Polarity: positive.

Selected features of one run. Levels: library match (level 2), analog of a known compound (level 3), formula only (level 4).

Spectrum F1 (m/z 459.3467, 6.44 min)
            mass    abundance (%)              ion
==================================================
          90.977               12
          95.086               33         C7H11+
         107.086               13         C8H11+
         109.101               13         C8H13+
         119.086               12         C9H11+
         121.101               28         C9H13+
         147.117               12        C11H15+
         173.133               11        C13H17+
         175.150                9
         177.164              100        C13H21+
         187.148               26        C14H19+
         201.164               42        C15H21+
         233.155               13      C15H21O2+
         247.170               28      C16H23O2+
ID: Composition C29H47O4+; not identified further. Class: Prenol lipids.

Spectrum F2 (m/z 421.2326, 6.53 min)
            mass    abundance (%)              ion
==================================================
          80.948                3
          90.977                4
         146.982               41     C2H5NaO4P+
         203.045                6    C6H13NaO4P+
         221.056               12    C6H15NaO5P+
         321.144               29   C12H27NaO6P+
         421.233              100 C18H39NaO7P+ precursor
ID: C18H39NaO7P+; most likely C18H39O7P as [M+Na]+. No structure assigned. Class: Organic phosphoric acids and derivatives.
Ranked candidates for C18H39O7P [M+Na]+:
  0.17 Tri(butoxyethyl)phosphate, CCCCOCCOP(=O)(OCCOCCCC)OCCOCCCC
  0.83 not listed

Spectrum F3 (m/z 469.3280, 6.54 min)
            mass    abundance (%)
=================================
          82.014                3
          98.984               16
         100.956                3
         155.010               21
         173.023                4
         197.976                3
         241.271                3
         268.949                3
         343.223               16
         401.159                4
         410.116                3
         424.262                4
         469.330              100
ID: Not annotated.

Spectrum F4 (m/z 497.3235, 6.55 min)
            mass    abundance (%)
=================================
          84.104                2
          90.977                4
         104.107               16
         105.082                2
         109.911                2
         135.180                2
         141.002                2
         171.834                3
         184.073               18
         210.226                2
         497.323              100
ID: Unassigned.

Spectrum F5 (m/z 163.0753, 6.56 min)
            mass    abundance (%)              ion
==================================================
         100.024                6
         105.034              100 C7H5O+ loss of C3H6O
         139.982                9
         140.030               16
         163.076               21 C10H11O2+ precursor
ID: Composition C10H11O2+; not identified further.
Ranked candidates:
  0.05 3-hydroxypropyl benzoate, O=C(OCCCO)c1ccccc1 as [M+H-H2O]+
  0.05 Benzoylacetone, CC(=O)CC(=O)c1ccccc1 as [M+H]+
  0.04 Allyl benzoate, C=CCOC(=O)c1ccccc1 as [M+H]+
  0.86 not listed

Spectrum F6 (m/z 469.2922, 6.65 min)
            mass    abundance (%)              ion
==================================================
          57.034                5         C3H5O+
          57.070                4          C4H9+
          69.070                4          C5H9+
          83.086                4         C6H11+
          97.101                8         C7H13+
          98.984               45         H4O4P+
         155.010              100       C3H8O5P+
         173.021               13      C3H10O6P+
         229.047               11      C6H14O7P+
ID: [M+H]+ of LPG O-16:1, C22H45O8P.

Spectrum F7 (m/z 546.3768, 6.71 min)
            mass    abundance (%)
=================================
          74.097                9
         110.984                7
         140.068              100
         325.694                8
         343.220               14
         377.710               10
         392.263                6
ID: Unknown.

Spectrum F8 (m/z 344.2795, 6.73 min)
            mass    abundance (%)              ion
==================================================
          69.070                8          C5H9+
          76.040              100       C2H6NO2+
          81.070               13          C6H9+
          83.086               15         C6H11+
          90.976                5
          95.086                5         C7H11+
          97.101                8         C7H13+
         109.101                5         C8H13+
         111.117                5         C8H15+
         121.101                6         C9H13+
         135.117                5        C10H15+
         140.068                8
         149.133                4        C11H17+
         326.269               19 C19H36NO3+ loss of H2O
ID: Composition C19H38NO4+; not identified further. Class: Carboxylic acids and derivatives.

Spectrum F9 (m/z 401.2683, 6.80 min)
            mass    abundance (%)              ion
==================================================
          95.085                7         C7H11+
         128.954                6
         129.988               16
         151.076              100       C9H11O2+
         191.107               15      C12H15O2+
         263.202                5
         283.262                4
ID: C25H37O4+; most likely C25H36O4 as [M+H]+. No structure assigned. Class: Prenol lipids.
Ranked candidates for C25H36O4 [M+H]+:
  0.50 11'-carboxy-gamma-tocotrienol, CC(=CCCC1(C)CCc2cc(O)c(C)c(C)c2O1)CCC=C(C)CCC(=O)O
  0.50 not listed

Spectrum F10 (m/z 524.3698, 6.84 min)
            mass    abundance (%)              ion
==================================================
          86.097               25        C5H12N+
         104.107               82       C5H14NO+
         184.073              100     C5H15NO4P+
         262.924                5
         524.369               12 C26H55NO7P+ precursor
ID: Lipid: LPC 18:0 (C26H54NO7P, [M+H]+).

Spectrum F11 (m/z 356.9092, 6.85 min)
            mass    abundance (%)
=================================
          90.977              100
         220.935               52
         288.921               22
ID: No confident match or formula.

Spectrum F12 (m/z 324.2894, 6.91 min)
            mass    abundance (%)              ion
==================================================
          57.070                6          C4H9+
          62.060              100        C2H8NO+
          67.055                8          C5H7+
          69.070                7          C5H9+
          71.086                5         C5H11+
          81.070               12          C6H9+
          83.086                7         C6H11+
          95.085               12         C7H11+
          97.101                6         C7H13+
         109.101                6         C8H13+
         121.101                5         C9H13+
         149.132                4        C11H17+
         247.242                5 C18H31+ loss of C2H7NO2
         324.289               10 C20H38NO2+ precursor
ID: [M+H]+ of NAE 18:2, C20H37NO2.

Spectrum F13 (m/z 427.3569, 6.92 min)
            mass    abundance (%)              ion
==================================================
          85.028               18        C4H5O2+
          95.086               11         C7H11+
         109.101               24         C8H13+
         135.117               12        C10H15+
         149.096              100       C10H13O+
         149.133                9        C11H17+
         151.076               52       C9H11O2+
         191.106               10      C12H15O2+
         321.210               11
         339.221               27
         340.223               16
         357.232               28
         358.235               15
         427.358               13 C29H47O2+ precursor
ID: Composition C29H47O2+; not identified further.
Ranked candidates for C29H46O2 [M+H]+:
  0.32 Cholesta-3,5-dien-3-ol acetate, CC(=O)OC1=CC2=CCC3C(CCC4(C)C(C(C)CCCC(C)C)CCC34)C2(C)CC1
  0.04 CC1(C)CCC2C(=O)CC3(C)C(=CCC4C5(C)CCC(O)C(C)(C)C5CCC43C)C2C1
  0.64 not listed

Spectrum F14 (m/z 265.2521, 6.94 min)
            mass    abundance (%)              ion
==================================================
          57.070               19          C4H9+
          67.055               27          C5H7+
          69.070               60          C5H9+
          81.070               45          C6H9+
          83.086               49         C6H11+
          95.086               48         C7H11+
          97.101               39         C7H13+
         109.101               32         C8H13+
         111.117               21         C8H15+
         121.101               35         C9H13+
         135.117               40        C10H15+
         149.132               22        C11H17+
         247.242               47 C18H31+ loss of H2O
         265.252              100 C18H33O+ precursor
ID: Composition C18H33O+; not identified further. Class: Fatty Acyls.

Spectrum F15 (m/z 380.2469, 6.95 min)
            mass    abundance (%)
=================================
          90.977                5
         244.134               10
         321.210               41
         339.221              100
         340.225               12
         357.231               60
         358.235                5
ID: Unknown.

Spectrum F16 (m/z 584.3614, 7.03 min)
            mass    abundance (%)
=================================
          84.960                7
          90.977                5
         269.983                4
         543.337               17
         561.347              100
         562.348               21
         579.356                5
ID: Unknown.

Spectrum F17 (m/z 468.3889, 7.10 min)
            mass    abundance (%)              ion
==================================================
          57.070               21          C4H9+
          71.086               12         C5H11+
          79.957                4
          85.101               20         C6H13+
          89.060              100
          98.984                8
         123.918                4
         128.954                9
         133.086               40
         155.010               47
         177.113                8
         257.248                5      C16H33O2+
         283.172                7
ID: C24H54NO7+; most likely C24H50O7 as [M+NH4]+. No structure assigned. Class: Organooxygen compounds.
Ranked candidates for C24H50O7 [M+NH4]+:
  0.50 Hexaethylene glycol monododecyl ether, CCCCCCCCCCCCOCCOCCOCCOCCOCCOCCO
  0.50 not listed

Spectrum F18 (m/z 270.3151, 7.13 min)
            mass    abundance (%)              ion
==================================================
          57.070               32          C4H9+
          71.086               28         C5H11+
          85.101               10         C6H13+
          93.949                4
          94.890                5
         135.003               11
         239.152                5
         270.315              100 C18H40N+ precursor
ID: Composition C18H40N+; not identified further. Class: Organonitrogen compounds.

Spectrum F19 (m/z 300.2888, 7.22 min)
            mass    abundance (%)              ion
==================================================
          57.070                7          C4H9+
          62.060              100        C2H8NO+
          71.086                6         C5H11+
          95.086                4         C7H11+
         283.262               11 C18H35O2+ loss of NH3
         300.289               13 C18H38NO2+ precursor
ID: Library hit: Palmitoylethanolamide; C18H37NO2; [M+H]+; CCCCCCCCCCCCCCCC(=O)NCCO. In shorthand, NAE 16:0. Chain isomers are possible. Class: Organic acids and derivatives > Carboximidic acids and derivatives.

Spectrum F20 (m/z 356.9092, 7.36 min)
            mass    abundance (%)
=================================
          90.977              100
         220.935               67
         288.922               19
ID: No confident match or formula.

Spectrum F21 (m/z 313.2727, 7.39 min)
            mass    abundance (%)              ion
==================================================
          55.055               32          C4H7+
          67.055               36          C5H7+
          69.070              100          C5H9+
          81.070               84          C6H9+
          83.086              100         C6H11+
          95.085               85         C7H11+
          97.101               87         C7H13+
         109.101               51         C8H13+
         111.117               42         C8H15+
         121.101               42         C9H13+
         133.102               32        C10H13+
         135.117               30        C10H15+
         149.132               35        C11H17+
         245.226               34 C18H29+ loss of CH8O3
ID: Composition C19H37O3+; not identified further.

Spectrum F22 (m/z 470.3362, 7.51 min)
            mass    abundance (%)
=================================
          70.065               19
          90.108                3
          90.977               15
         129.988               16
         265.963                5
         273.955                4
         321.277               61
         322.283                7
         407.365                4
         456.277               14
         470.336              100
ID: Not annotated.

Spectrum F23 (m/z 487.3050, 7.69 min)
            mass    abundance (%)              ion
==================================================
          81.070                6          C6H9+
          95.086               14         C7H11+
         109.101               11         C8H13+
         121.101                5         C9H13+
         123.117                6         C9H15+
         181.086                5      C10H13O3+
         197.081              100      C10H13O4+
         231.101                5      C14H15O3+
         237.112               14      C13H17O4+
ID: Composition C29H43O6+; not identified further.

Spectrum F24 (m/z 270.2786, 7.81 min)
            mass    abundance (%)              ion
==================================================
          57.070               11          C4H9+
          71.086               18         C5H11+
          85.101                4         C6H13+
         135.003                3
         148.088                3
         158.154               13       C9H20NO+
         184.889                7
         186.222                3 C12H28N+ loss of C5H8O
         270.279              100 C17H36NO+ precursor
ID: C17H36NO+; most likely C17H35NO as [M+H]+. No structure assigned.
Ranked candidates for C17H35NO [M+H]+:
  0.14 N-octylnonanamide, CCCCCCCCNC(=O)CCCCCCCC
  0.12 N,N-bis(2-ethylhexyl)formamide, CCCCC(CC)CN(C=O)CC(CC)CCCC
  0.04 N,N-dioctylformamide, CCCCCCCCN(C=O)CCCCCCCC
  0.04 7-methyl-N-octyloctanamide, CCCCCCCCNC(=O)CCCCCC(C)C
  0.66 not listed

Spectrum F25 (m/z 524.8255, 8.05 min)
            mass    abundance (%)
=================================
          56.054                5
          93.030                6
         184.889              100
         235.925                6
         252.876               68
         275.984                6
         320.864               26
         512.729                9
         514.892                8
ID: No annotation.

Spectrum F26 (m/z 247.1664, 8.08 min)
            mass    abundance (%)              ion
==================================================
         107.967               16
         124.087              100       C6H10N3+
ID: Composition C12H19N6+; not identified further.

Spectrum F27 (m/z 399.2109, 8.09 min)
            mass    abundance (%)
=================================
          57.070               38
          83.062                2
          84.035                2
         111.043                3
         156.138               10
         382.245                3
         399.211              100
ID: Unknown.

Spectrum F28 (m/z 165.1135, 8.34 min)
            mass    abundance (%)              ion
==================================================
          83.061               31 C4H7N2+ loss of C4H6N2
         107.060               62 C6H7N2+ loss of C2H6N2
         120.081               22
         124.087              100 C6H10N3+ loss of C2H3N
         125.071                4
         148.087               90 C8H10N3+ loss of NH3
         165.114               58 C8H13N4+ precursor
ID: Composition C8H13N4+; not identified further.

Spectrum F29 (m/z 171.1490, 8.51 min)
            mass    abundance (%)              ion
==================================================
          59.068                3
          62.982               17
          72.045               54 C3H6NO+ loss of C6H13N
          83.086                8 C6H11+ loss of C3H8N2O
          89.071               71 C3H9N2O+ loss of C6H10
          91.928                4
         100.112               18 C6H14N+ loss of C3H5NO
         130.062               16
         171.149              100 C9H19N2O+ precursor
ID: C9H19N2O+; most likely C9H18N2O as [M+H]+. No structure assigned.

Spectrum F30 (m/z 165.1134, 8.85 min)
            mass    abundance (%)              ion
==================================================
          59.061                4        C2H7N2+
          83.061               33 C4H7N2+ loss of C4H6N2
         107.060               61 C6H7N2+ loss of C2H6N2
         120.081               15
         124.087              100 C6H10N3+ loss of C2H3N
         125.071                4
         148.087               76 C8H10N3+ loss of NH3
         165.114               50 C8H13N4+ precursor
ID: Composition C8H13N4+; not identified further.

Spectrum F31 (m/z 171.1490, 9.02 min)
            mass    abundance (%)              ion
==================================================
          62.982               42
          72.045               46 C3H6NO+ loss of C6H13N
          73.974                7
          83.086                6 C6H11+ loss of C3H8N2O
          89.071               67 C3H9N2O+ loss of C6H10
          91.926               13
         100.112               36 C6H14N+ loss of C3H5NO
         125.007                7
         130.061               44
         171.149              100 C9H19N2O+ precursor
ID: C9H19N2O+; most likely C9H18N2O as [M+H]+. No structure assigned.

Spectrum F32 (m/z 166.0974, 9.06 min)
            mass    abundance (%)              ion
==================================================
          83.061               10 C4H7N2+ loss of C4H5NO
         107.060               23 C6H7N2+ loss of C2H5NO
         120.081               12
         124.087              100 C6H10N3+ loss of C2H2O
         125.071                8 C6H9N2O+ loss of C2H3N
         125.082                5
         148.087               23 C8H10N3+ loss of H2O
         166.098               36 C8H12N3O+ precursor
ID: C8H12N3O+; most likely C8H11N3O as [M+H]+. No structure assigned.

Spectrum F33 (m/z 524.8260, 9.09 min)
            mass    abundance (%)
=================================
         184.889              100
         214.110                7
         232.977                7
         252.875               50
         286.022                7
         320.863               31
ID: Unassigned.

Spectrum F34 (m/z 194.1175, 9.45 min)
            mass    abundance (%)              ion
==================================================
          58.066               17         C3H8N+
         135.044               67 C8H7O2+ loss of C3H9N
         194.118              100 C11H16NO2+ precursor
ID: C11H16NO2+; most likely C11H15NO2 as [M+H]+. No structure assigned.
Ranked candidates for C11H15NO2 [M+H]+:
  0.24 1,3-Benzodioxolylbutanamine, CCC(N)Cc1ccc2c(c1)OCO2
  0.05 3-[[ethyl(methyl)amino]methyl]benzoic acid, CCN(C)Cc1cccc(C(=O)O)c1
  0.03 CNC(C)Cc1cccc(C(=O)O)c1 (in silico)
  0.68 not listed
